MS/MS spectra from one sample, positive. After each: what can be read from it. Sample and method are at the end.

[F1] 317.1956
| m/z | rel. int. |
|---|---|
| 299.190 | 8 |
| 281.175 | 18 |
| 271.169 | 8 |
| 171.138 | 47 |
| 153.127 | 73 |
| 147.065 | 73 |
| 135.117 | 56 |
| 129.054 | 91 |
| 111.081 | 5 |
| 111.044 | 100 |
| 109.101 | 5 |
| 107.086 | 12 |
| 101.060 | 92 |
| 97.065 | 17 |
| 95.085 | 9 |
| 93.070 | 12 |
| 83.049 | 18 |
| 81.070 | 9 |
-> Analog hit: 3-hydroxydecanoyl glutamic acid | CCCCCCCC(O)CC(=O)NC(CCC(=O)O)C(=O)O | [M+H]+ | delta -0.9952 | +CH -N. (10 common, 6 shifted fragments) So [M+H]+ of C16H28O6. Treat the relationship as a lead only. Retention 513 s.

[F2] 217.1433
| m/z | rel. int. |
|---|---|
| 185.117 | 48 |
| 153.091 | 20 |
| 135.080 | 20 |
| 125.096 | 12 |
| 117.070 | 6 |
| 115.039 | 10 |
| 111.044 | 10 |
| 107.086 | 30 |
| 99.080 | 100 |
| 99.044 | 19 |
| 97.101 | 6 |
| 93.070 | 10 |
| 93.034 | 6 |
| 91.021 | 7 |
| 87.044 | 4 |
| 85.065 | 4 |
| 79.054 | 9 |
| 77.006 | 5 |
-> Likely formula C11H20O4 ([M+H]+, ion C11H21O4+). Retention 518 s.

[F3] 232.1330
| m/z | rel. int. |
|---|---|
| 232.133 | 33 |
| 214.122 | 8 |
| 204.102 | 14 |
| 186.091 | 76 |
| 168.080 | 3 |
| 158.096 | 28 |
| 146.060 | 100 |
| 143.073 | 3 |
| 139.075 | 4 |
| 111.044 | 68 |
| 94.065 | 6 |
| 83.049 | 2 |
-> Likely formula C14H17NO2 ([M+H]+, ion C14H18NO2+). Retention 519 s.

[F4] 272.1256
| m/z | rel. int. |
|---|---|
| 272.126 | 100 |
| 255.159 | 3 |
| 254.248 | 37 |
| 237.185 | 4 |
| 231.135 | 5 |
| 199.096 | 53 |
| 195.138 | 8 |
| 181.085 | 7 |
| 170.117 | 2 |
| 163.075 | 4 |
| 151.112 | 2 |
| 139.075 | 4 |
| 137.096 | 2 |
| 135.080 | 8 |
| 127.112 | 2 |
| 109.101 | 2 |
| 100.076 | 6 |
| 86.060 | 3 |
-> Composition C14H19NNaO3+; not identified further. Another ion of the same compound would help confirm this. Retention 550 s.

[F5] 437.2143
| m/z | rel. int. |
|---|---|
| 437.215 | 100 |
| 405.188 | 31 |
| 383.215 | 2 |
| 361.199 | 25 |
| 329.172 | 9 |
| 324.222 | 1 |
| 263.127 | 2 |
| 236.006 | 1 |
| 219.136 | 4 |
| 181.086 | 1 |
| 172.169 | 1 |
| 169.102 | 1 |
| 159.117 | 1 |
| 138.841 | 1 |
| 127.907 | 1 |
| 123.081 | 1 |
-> Likely formula C21H34O8 ([M+Na]+, ion C21H34NaO8+). Retention 564 s.

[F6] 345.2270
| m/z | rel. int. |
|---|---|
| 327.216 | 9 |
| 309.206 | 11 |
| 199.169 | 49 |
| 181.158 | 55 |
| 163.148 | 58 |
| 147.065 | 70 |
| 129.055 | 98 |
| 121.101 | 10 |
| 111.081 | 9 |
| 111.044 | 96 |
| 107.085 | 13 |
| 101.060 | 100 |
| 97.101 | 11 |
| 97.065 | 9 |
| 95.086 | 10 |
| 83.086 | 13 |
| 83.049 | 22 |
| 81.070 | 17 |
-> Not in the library, but it fragments like 3-hydroxylauroyl glutamic acid (CCCCCCCCCC(O)CC(=O)NC(CCC(=O)O)C(=O)O) offset by -0.9952 = +CH -N. 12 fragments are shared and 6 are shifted. Formula C18H32O6, [M+H]+. Treat the relationship as a lead only. Retention 577 s.

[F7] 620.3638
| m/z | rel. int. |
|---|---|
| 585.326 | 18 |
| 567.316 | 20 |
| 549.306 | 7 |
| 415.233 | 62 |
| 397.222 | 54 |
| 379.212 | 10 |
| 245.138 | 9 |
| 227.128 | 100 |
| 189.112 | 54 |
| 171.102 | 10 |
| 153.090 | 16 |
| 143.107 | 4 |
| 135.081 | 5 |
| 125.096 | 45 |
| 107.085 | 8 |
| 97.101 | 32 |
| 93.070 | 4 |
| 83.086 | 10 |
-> Best ion formula, uncertain: C30H54NO12+. Retention 578 s.

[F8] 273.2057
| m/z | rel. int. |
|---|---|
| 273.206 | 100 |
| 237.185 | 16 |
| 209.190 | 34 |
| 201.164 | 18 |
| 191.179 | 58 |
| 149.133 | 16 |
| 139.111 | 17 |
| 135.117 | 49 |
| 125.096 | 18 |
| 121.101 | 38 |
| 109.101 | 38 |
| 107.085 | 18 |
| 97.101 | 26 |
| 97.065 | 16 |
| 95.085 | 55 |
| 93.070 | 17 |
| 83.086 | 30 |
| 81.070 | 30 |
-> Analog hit: Brassylic acid | O=C(O)CCCCCCCCCCCC(=O)O | [M+H]+ | delta +28.0313 | +C2H4. (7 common, 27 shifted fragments) So [M+H]+ of C15H28O4. Most simply C2H4 more (chain two carbons longer, or two methyls), position undetermined. The scaffold is a hypothesis. Retention 583 s.

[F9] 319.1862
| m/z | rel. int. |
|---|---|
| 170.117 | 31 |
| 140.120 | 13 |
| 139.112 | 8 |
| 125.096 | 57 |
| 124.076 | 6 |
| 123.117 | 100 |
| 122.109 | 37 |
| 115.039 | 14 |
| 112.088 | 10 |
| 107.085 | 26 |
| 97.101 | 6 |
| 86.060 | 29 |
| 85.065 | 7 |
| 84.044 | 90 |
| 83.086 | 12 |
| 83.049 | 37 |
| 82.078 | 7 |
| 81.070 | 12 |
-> Likely formula C14H23NO6 ([M+NH4]+, ion C14H27N2O6+). Likely class: Fatty Acyls. Another ion of the same compound would help confirm this. Retention 584 s.

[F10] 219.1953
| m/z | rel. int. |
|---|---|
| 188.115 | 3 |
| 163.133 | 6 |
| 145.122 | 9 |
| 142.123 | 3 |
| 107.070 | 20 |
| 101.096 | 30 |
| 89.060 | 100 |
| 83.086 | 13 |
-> Composition C12H27O3+; not identified further. Retention 596 s.

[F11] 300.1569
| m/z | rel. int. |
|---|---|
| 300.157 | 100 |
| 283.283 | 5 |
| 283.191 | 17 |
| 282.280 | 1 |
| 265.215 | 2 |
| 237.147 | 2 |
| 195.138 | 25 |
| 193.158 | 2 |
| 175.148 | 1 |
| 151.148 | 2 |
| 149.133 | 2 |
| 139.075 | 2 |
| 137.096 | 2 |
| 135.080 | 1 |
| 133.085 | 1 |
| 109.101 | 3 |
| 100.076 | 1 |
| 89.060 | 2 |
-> Composition C16H23NNaO3+; not identified further. Another ion of the same compound would help confirm this. Retention 605 s.

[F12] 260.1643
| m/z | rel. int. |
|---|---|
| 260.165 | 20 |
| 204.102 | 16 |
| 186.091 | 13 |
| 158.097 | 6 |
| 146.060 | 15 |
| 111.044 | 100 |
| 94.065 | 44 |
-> Composition C16H22NO2+; not identified further. Retention 607 s.

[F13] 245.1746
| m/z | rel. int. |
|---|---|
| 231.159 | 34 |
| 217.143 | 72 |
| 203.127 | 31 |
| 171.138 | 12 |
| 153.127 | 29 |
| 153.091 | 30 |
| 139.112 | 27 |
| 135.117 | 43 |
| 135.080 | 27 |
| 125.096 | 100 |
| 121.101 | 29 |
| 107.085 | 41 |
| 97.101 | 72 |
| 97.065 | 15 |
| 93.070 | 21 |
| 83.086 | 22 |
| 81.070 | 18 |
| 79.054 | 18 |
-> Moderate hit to Diethyl azelate, CCOC(=O)CCCCCCCC(=O)OCC; C13H24O4 as [M+H]+. The formula is firmer than the structure. Retention 610 s.

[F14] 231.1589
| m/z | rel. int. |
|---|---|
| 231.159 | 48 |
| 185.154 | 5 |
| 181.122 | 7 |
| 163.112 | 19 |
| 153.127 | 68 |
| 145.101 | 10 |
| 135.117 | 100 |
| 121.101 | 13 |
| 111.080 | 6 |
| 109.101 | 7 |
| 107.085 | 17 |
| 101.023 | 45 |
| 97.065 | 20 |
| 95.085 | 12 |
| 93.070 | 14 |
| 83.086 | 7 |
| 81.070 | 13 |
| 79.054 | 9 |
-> Composition C12H23O4+; not identified further. Retention 611 s.

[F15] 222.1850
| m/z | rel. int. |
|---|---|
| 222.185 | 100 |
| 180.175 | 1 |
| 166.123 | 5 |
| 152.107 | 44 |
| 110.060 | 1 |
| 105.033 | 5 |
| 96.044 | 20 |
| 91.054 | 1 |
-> Likely formula C14H23NO ([M+H]+, ion C14H24NO+). Retention 618 s.

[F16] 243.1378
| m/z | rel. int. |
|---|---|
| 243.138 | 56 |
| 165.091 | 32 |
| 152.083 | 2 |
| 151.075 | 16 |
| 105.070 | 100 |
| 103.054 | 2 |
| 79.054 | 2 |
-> Composition C16H19O2+; not identified further. Retention 626 s.

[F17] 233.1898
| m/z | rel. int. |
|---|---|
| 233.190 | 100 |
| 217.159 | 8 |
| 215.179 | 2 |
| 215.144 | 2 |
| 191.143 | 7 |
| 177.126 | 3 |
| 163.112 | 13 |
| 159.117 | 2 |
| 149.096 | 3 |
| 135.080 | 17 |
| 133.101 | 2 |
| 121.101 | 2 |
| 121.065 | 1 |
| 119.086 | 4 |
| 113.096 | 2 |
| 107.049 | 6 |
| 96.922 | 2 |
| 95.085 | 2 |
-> Composition C16H25O+; not identified further. Retention 630 s.

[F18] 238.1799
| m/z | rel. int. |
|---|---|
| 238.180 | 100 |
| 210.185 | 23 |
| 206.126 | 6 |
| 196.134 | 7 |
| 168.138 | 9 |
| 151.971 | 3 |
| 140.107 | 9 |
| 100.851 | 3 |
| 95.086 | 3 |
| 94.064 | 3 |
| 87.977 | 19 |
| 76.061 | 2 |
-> Composition C14H24NO2+; not identified further. Retention 631 s.

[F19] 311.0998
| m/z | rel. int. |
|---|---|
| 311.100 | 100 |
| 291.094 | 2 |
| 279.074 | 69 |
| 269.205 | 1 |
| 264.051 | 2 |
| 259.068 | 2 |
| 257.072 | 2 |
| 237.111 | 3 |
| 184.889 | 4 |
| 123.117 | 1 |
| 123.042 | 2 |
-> Likely formula C15H13F3N2O2 ([M+H]+, ion C15H14F3N2O2+). Retention 638 s.
Candidates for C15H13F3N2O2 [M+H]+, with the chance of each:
COC(=O)c1cccnc1Nc1cccc(C(F)(F)F)c1C: 0.34
none of these: 0.66

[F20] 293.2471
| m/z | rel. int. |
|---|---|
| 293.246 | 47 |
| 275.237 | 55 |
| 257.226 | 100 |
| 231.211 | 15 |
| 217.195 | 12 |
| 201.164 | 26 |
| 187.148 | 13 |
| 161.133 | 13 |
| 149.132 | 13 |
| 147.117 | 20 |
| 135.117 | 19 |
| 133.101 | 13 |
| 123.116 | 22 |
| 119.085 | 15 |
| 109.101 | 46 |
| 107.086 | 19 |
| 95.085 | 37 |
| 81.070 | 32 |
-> Likely formula C19H32O2 ([M+H]+, ion C19H33O2+). Retention 653 s.

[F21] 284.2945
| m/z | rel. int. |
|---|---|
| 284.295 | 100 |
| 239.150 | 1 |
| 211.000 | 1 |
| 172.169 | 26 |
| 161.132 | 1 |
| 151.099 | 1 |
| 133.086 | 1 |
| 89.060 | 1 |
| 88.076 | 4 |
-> Likely formula C18H37NO ([M+H]+, ion C18H38NO+). Likely class: Fatty Acyls. Retention 679 s.
Candidates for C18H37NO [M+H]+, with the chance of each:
N-octyldecanamide, CCCCCCCCCC(=O)NCCCCCCCC: 0.30
Dodecanamide, N-hexyl-, CCCCCCCCCCCC(=O)NCCCCCC: 0.05
8-methyl-N-octylnonanamide, CCCCCCCCNC(=O)CCCCCCC(C)C: 0.05
N-(6-methylheptyl)decanamide, CCCCCCCCCC(=O)NCCCCCC(C)C: 0.04
none of these: 0.56

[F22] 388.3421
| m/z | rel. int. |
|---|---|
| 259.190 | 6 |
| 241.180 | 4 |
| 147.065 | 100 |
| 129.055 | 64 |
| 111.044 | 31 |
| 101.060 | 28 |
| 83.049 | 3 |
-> Composition C22H46NO4+; not identified further. Retention 716 s.

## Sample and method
Source given for the study: environmental samples
MS platform: Q Exactive
Sample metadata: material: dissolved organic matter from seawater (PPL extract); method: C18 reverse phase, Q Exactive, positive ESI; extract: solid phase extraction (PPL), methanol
Data set: Lab ETNP 2017 and 2018
